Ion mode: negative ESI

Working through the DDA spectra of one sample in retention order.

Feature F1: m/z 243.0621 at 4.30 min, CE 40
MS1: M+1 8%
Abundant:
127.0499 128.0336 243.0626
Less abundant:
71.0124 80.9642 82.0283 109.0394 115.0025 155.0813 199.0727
No annotation.

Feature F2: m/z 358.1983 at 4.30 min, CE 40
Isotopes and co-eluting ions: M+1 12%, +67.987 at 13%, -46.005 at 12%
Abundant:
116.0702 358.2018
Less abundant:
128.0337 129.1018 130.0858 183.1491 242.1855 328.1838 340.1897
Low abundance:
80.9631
No annotation.

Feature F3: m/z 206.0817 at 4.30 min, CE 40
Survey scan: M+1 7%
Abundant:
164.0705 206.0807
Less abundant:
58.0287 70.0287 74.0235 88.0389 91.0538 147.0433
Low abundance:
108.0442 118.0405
Level 2: N-acetylphenylalanine | C11H13NO3 | [M-H]- | c1(CC(NC(C)=O)C(=O)O)ccccc1.
Peaks:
  58.0287 C2H4NO-
  70.0287 C3H4NO-
  91.0538 C7H7- (piece *Cc1ccccc1)
  147.0433 C9H7O2- (piece *C(Cc1ccccc1)C(=O)O)
  164.0705 C9H10NO2-
  206.0807 C11H12NO3- precursor

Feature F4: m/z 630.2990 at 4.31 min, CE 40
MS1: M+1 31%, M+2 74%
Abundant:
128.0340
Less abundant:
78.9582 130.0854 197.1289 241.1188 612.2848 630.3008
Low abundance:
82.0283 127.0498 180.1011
Likely formula C27H45N5O12 ([M-H]-, ion C27H44N5O12-).
Peaks:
  82.0283 C4H4NO-
  127.0498 C5H7N2O2-
  128.0340 C5H6NO3-
  130.0854 C6H12NO2-
  180.1011 C10H14NO2-
  197.1289 C10H17N2O2-
  241.1188 C11H17N2O4-
  612.2848 C27H42N5O11-
  630.3008 C27H44N5O12- precursor

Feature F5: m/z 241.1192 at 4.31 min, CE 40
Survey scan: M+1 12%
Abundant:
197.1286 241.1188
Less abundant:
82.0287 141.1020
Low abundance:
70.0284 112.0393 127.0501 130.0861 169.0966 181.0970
Ion formula C11H17N2O4-; adduct and structure open. Possibly formed in the source.
Peaks:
  70.0284 C3H4NO-
  82.0287 C4H4NO-
  112.0393 C5H6NO2-
  127.0501 C5H7N2O2-
  130.0861 C6H12NO2-
  141.1020 C7H13N2O-
  169.0966 C8H13N2O2-
  197.1286 C10H17N2O2-
  241.1188 C11H17N2O4- precursor

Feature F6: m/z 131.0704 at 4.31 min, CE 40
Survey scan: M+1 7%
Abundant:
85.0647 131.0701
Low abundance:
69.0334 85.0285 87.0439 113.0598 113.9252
Ion formula C6H11O3-; adduct and structure open.
Peaks:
  69.0334 C4H5O-
  85.0647 C5H9O-
  131.0701 C6H11O3- precursor

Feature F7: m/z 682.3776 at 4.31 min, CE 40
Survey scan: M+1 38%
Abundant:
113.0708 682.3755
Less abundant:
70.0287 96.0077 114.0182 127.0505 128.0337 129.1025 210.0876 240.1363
Likely formula C31H53N7O10 ([M-H]-, ion C31H52N7O10-).
Peaks:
  70.0287 C3H4NO-
  96.0077 C4H2NO2-
  113.0708 C5H9N2O-
  114.0182 C4H4NO3-
  127.0505 C5H7N2O2-
  128.0337 C5H6NO3-
  129.1025 C6H13N2O-
  210.0876 C9H12N3O3-
  240.1363 C16H18NO-
  682.3755 C31H52N7O10- precursor

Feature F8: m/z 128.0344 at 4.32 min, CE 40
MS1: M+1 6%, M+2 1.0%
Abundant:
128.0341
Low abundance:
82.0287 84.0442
Ion formula C5H6NO3-; adduct and structure open. Likely class: Carboxylic acids and derivatives. Possibly formed in the source.
Peaks:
  82.0287 C4H4NO-
  84.0442 C4H6NO-
  128.0341 C5H6NO3- precursor

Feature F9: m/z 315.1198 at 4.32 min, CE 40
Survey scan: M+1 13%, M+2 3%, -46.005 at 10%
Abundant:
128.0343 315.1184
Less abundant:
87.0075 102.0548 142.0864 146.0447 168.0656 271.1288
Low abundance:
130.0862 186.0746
Ion formula C13H19N2O7-; adduct and structure open. Likely class: Carboxylic acids and derivatives.
Peaks:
  87.0075 C3H3O3-
  102.0548 C4H8NO2-
  128.0343 C5H6NO3-
  130.0862 C6H12NO2-
  142.0864 C7H12NO2-
  146.0447 C5H8NO4-
  168.0656 C8H10NO3-
  186.0746 C8H12NO4-
  271.1288 C12H19N2O5-
  315.1184 C13H19N2O7- precursor

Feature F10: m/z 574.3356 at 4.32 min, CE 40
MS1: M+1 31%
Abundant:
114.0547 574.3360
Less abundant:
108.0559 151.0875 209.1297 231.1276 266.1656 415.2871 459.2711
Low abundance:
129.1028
Ion formula C28H44N7O6-; adduct and structure open. Likely class: Polypeptides.
Peaks:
  108.0559 C5H6N3-
  114.0547 C5H8NO2-
  129.1028 C6H13N2O-
  151.0875 C8H11N2O-
  415.2871 C20H39N4O5-
  574.3360 C28H44N7O6- precursor

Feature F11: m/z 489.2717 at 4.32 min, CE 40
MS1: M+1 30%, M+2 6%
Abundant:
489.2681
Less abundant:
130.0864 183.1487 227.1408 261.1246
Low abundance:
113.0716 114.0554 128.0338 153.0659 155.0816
Ion formula C25H37N4O6-; adduct and structure open.
Peaks:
  113.0716 C5H9N2O-
  114.0554 C5H8NO2-
  128.0338 C5H6NO3-
  130.0864 C6H12NO2-
  153.0659 C7H9N2O2-
  155.0816 C7H11N2O2-
  183.1487 C10H19N2O-
  489.2681 C25H37N4O6- precursor

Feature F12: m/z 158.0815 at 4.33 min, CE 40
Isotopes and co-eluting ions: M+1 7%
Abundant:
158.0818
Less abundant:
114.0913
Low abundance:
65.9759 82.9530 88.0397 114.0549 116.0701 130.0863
Ion formula C7H12NO3-; adduct and structure open.
Peaks:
  88.0397 C3H6NO2-
  114.0549 C5H8NO2-
  114.0913 C6H12NO-
  116.0701 C5H10NO2-
  130.0863 C6H12NO2-
  158.0818 C7H12NO3- precursor

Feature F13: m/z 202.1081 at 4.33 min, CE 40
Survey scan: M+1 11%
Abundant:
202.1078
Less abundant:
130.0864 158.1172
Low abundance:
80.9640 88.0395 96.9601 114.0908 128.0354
Ion formula C9H16NO4-; adduct and structure open.
Peaks:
  88.0395 C3H6NO2-
  114.0908 C6H12NO-
  128.0354 C5H6NO3-
  130.0864 C6H12NO2-
  158.1172 C8H16NO2-
  202.1078 C9H16NO4- precursor

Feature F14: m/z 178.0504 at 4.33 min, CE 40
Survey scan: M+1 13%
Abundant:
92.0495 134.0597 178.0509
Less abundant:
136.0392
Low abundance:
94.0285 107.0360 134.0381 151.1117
Likely formula C9H9NO3 ([M-H]-, ion C9H8NO3-).
Ranked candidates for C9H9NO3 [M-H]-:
  N-Acetylanthranilic acid, CC(=O)Nc1ccccc1C(=O)O (0.28)
  4-Acetamidobenzoic acid, CC(=O)Nc1ccc(C(=O)O)cc1 (0.19)
  something else (0.53)
Peaks:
  92.0495 C6H6N-
  134.0597 C8H8NO-
  136.0392 C7H6NO2-
  178.0509 C9H8NO3- precursor

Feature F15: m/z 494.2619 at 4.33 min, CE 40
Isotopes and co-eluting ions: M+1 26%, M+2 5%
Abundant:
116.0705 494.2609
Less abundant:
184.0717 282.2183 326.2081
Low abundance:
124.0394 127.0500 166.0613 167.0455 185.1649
Likely formula C23H37N5O7 ([M-H]-, ion C23H36N5O7-). Likely class: Polypeptides.
Peaks:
  116.0705 C5H10NO2-
  124.0394 C6H6NO2-
  127.0500 C5H7N2O2-
  166.0613 C7H8N3O2-
  167.0455 C7H7N2O3-
  184.0717 C7H10N3O3-
  185.1649 C10H21N2O-
  494.2609 C23H36N5O7- precursor

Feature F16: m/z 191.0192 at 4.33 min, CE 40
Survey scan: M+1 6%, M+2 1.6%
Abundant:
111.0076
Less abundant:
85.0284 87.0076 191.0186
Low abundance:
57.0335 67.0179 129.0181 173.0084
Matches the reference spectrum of Citric acid. Formula C6H8O7, ion [M-H]-, structure O=C(O)CC(O)(CC(=O)O)C(=O)O.
Peaks:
  57.0335 C3H5O-
  85.0284 C4H5O2-
  87.0076 C3H3O3-
  111.0076 C5H3O3-
  129.0181 C5H5O4-
  173.0084 C6H5O6-
  191.0186 C6H7O7- precursor

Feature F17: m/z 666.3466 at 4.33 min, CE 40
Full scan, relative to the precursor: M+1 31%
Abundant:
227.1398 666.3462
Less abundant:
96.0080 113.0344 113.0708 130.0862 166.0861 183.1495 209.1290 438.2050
Likely formula C30H49N7O10 ([M-H]-, ion C30H48N7O10-).
Peaks:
  96.0080 C4H2NO2-
  113.0344 C4H5N2O2-
  113.0708 C5H9N2O-
  130.0862 C6H12NO2-
  166.0861 C9H12NO2-
  183.1495 C10H19N2O-
  209.1290 C11H17N2O2-
  227.1398 C11H19N2O3-
  666.3462 C30H48N7O10- precursor

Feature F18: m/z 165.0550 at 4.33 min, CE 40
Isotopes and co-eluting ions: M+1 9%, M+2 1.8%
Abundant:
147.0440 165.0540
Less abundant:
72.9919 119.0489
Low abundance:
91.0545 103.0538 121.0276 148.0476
Neutral formula C9H10O3 ([M-H]-); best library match 3-phenyllactic acid, SMILES O=C(O)C(O)Cc1ccccc1. Could also be Tropic acid (O=C(O)C(CO)c1ccccc1).
Peaks:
  72.9919 C2HO3-
  91.0545 C7H7-
  103.0538 C8H7-
  119.0489 C8H7O-
  147.0440 C9H7O2-
  165.0540 C9H9O3- precursor

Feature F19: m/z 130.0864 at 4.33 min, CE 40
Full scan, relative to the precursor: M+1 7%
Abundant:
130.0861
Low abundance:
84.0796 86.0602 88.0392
Ion formula C6H12NO2-; adduct and structure open.
Peaks:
  86.0602 C4H8NO-
  88.0392 C3H6NO2-
  130.0861 C6H12NO2- precursor

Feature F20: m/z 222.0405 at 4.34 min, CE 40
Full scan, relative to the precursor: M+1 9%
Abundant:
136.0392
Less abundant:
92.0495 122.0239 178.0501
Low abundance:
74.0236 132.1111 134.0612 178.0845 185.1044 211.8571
Likely formula C10H9NO5 ([M-H]-, ion C10H8NO5-).
Ranked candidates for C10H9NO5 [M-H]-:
  2-(2-carboxyacetamido)benzoic acid, O=C(O)CC(=O)Nc1ccccc1C(=O)O (0.35)
  something else (0.65)
Peaks:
  92.0495 C6H6N-
  122.0239 C6H4NO2-
  134.0612 C8H8NO-
  136.0392 C7H6NO2-
  178.0501 C9H8NO3-

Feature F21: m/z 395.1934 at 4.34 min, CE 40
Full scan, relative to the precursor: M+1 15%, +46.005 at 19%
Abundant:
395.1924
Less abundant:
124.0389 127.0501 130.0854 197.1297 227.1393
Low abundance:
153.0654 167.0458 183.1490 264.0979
Likely formula C18H28N4O6 ([M-H]-, ion C18H27N4O6-).
Ranked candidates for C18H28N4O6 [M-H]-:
  CCC(C)C(NC(=O)C1CCCN1C(=O)CNC(=O)C1CCC(=O)N1)C(=O)O (in silico) (0.09)
  CC(C)CC(NC(=O)C1CCCN1C(=O)CNC(=O)C1CCC(=O)N1)C(=O)O (in silico) (0.07)
  something else (0.84)
Peaks:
  124.0389 C6H6NO2-
  127.0501 C5H7N2O2-
  130.0854 C6H12NO2-
  153.0654 C7H9N2O2-
  167.0458 C7H7N2O3-
  183.1490 C10H19N2O-
  227.1393 C11H19N2O3-
  395.1924 C18H27N4O6- precursor

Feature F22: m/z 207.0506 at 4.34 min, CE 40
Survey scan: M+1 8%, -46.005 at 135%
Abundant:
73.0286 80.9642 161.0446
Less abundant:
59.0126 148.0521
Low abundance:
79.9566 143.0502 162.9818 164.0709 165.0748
Ion formula C7H11O7-; adduct and structure open.
Peaks:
  59.0126 C2H3O2-
  73.0286 C3H5O2-
  161.0446 C6H9O5-

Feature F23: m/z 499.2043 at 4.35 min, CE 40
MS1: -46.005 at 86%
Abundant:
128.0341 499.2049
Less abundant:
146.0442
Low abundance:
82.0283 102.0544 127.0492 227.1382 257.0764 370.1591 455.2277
Ion formula C21H31N4O10-; adduct and structure open.
Peaks:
  82.0283 C4H4NO-
  102.0544 C4H8NO2-
  127.0492 C5H7N2O2-
  128.0341 C5H6NO3-
  146.0442 C5H8NO4-
  227.1382 C11H19N2O3-
  257.0764 C10H13N2O6-
  370.1591 C16H24N3O7-
  499.2049 C21H31N4O10- precursor

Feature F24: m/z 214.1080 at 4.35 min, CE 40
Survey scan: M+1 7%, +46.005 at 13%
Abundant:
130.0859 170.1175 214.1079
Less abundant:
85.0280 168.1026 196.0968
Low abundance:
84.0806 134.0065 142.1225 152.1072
Ion formula C10H16NO4-; adduct and structure open. Likely class: Carboxylic acids and derivatives.
Peaks:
  84.0806 C5H10N-
  85.0280 C4H5O2-
  130.0859 C6H12NO2-
  142.1225 C8H16NO-
  152.1072 C9H14NO-
  168.1026 C9H14NO2-
  170.1175 C9H16NO2-
  196.0968 C10H14NO3-
  214.1079 C10H16NO4- precursor

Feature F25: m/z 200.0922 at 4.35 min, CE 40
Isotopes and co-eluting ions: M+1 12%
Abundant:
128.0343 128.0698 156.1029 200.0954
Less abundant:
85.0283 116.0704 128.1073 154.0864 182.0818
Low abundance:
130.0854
No annotation.

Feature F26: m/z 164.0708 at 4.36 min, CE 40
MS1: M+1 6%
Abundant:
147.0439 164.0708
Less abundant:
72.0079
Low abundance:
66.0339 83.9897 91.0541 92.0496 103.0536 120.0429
Ion formula C9H10NO2-; adduct and structure open. Likely class: Carboxylic acids and derivatives. Possibly formed in the source.
Peaks:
  72.0079 C2H2NO2-
  91.0541 C7H7-
  103.0536 C8H7-
  147.0439 C9H7O2-
  164.0708 C9H10NO2- precursor

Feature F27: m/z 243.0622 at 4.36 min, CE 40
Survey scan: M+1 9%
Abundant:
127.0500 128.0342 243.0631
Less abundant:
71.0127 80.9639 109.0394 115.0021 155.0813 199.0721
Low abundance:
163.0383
Unassigned.

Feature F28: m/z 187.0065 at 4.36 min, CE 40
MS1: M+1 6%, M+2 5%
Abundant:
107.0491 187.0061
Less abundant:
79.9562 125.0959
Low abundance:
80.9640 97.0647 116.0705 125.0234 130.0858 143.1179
Likely formula C7H8O4S ([M-H]-, ion C7H7O4S-). Likely class: Organic sulfuric acids and derivatives.
Ranked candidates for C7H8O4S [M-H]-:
  o-cresol sulfate, Cc1ccccc1OS(=O)(=O)O (0.10)
  p-Cresol sulfate, Cc1ccc(OS(=O)(=O)O)cc1 (0.09)
  (3-methylphenyl) hydrogen sulfate, Cc1cccc(OS(=O)(=O)O)c1 (0.04)
  something else (0.77)
Peaks:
  80.9640 HO3S-
  107.0491 C7H7O-
  187.0061 C7H7O4S- precursor

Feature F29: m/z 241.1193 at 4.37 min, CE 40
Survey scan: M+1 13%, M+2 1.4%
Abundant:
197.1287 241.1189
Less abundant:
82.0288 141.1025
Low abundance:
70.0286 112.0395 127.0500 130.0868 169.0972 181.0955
Ion formula C11H17N2O4-; adduct and structure open. Possibly formed in the source.
Peaks:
  70.0286 C3H4NO-
  82.0288 C4H4NO-
  112.0395 C5H6NO2-
  127.0500 C5H7N2O2-
  130.0868 C6H12NO2-
  141.1025 C7H13N2O-
  169.0972 C8H13N2O2-
  197.1287 C10H17N2O2-
  241.1189 C11H17N2O4- precursor

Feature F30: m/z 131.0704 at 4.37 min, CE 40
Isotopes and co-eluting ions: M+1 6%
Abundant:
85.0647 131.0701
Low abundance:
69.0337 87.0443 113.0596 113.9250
Ion formula C6H11O3-; adduct and structure open.
Peaks:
  69.0337 C4H5O-
  85.0647 C5H9O-
  87.0443 C4H7O2-
  131.0701 C6H11O3- precursor

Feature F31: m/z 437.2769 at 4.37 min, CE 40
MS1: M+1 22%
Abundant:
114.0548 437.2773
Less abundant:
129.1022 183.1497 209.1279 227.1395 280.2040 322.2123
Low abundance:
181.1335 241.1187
Ion formula C22H37N4O5-; adduct and structure open.
Peaks:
  114.0548 C5H8NO2-
  129.1022 C6H13N2O-
  181.1335 C10H17N2O-
  183.1497 C10H19N2O-
  209.1279 C11H17N2O2-
  227.1395 C11H19N2O3-
  241.1187 C11H17N2O4-
  280.2040 C20H26N-
  322.2123 C17H28N3O3-
  437.2773 C22H37N4O5- precursor

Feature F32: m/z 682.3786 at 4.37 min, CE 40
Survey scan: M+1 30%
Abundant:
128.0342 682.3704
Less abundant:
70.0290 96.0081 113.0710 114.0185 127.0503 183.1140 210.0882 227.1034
Likely formula C31H53N7O10 ([M-H]-, ion C31H52N7O10-).
Peaks:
  70.0290 C3H4NO-
  96.0081 C4H2NO2-
  113.0710 C5H9N2O-
  114.0185 C4H4NO3-
  127.0503 C5H7N2O2-
  128.0342 C5H6NO3-
  682.3704 C31H52N7O10- precursor

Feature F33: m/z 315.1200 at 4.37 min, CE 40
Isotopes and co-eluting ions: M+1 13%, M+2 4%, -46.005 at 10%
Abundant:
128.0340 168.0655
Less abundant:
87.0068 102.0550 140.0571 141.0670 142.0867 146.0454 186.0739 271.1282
Ion formula C13H19N2O7-; adduct and structure open. Likely class: Carboxylic acids and derivatives.
Peaks:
  87.0068 C3H3O3-
  102.0550 C4H8NO2-
  128.0340 C5H6NO3-
  141.0670 C6H9N2O2-
  142.0867 C7H12NO2-
  146.0454 C5H8NO4-
  168.0655 C8H10NO3-
  271.1282 C12H19N2O5-

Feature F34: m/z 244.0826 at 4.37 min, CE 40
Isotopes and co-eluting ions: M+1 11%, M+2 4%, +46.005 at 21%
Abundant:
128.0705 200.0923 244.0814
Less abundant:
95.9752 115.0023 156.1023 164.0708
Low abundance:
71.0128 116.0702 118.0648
Ion formula C10H14NO6-; adduct and structure open. Likely class: Carboxylic acids and derivatives.
Peaks:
  71.0128 C3H3O2-
  115.0023 C4H3O4-
  116.0702 C5H10NO2-
  118.0648 C8H8N-
  128.0705 C6H10NO2-
  156.1023 C8H14NO2-
  164.0708 C9H10NO2-
  200.0923 C9H14NO4-
  244.0814 C10H14NO6- precursor

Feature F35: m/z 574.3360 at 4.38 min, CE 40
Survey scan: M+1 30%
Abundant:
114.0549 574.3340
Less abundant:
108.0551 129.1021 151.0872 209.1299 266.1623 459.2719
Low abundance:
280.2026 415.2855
Ion formula C28H44N7O6-; adduct and structure open.
Peaks:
  108.0551 C5H6N3-
  114.0549 C5H8NO2-
  129.1021 C6H13N2O-
  151.0872 C8H11N2O-
  209.1299 C16H17-
  266.1623 C17H20N3-
  574.3340 C28H44N7O6- precursor

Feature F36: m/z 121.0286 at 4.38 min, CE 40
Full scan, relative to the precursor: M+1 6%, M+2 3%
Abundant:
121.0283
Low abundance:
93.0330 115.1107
Likely formula C7H6O2 ([M-H]-, ion C7H5O2-).
Ranked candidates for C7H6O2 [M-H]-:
  3-Hydroxybenzaldehyde, O=Cc1cccc(O)c1 (0.14)
  2-Hydroxybenzaldehyde, O=Cc1ccccc1O (0.05)
  2-hydroxy-4-methylidenecyclohexa-2,5-dien-1-one, C=C1C=CC(=O)C(O)=C1 (0.04)
  something else (0.77)
Peaks:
  93.0330 C6H5O-
  121.0283 C7H5O2- precursor

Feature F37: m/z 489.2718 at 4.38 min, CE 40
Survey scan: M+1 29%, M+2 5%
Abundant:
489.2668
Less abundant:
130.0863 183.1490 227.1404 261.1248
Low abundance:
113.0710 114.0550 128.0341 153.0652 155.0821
Ion formula C25H37N4O6-; adduct and structure open.
Peaks:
  113.0710 C5H9N2O-
  114.0550 C5H8NO2-
  128.0341 C5H6NO3-
  130.0863 C6H12NO2-
  153.0652 C7H9N2O2-
  155.0821 C7H11N2O2-
  183.1490 C10H19N2O-
  489.2668 C25H37N4O6- precursor

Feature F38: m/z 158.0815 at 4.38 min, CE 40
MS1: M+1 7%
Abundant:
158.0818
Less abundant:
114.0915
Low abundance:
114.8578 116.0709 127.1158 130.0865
Ion formula C7H12NO3-; adduct and structure open.
Peaks:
  114.0915 C6H12NO-
  116.0709 C5H10NO2-
  130.0865 C6H12NO2-
  158.0818 C7H12NO3- precursor
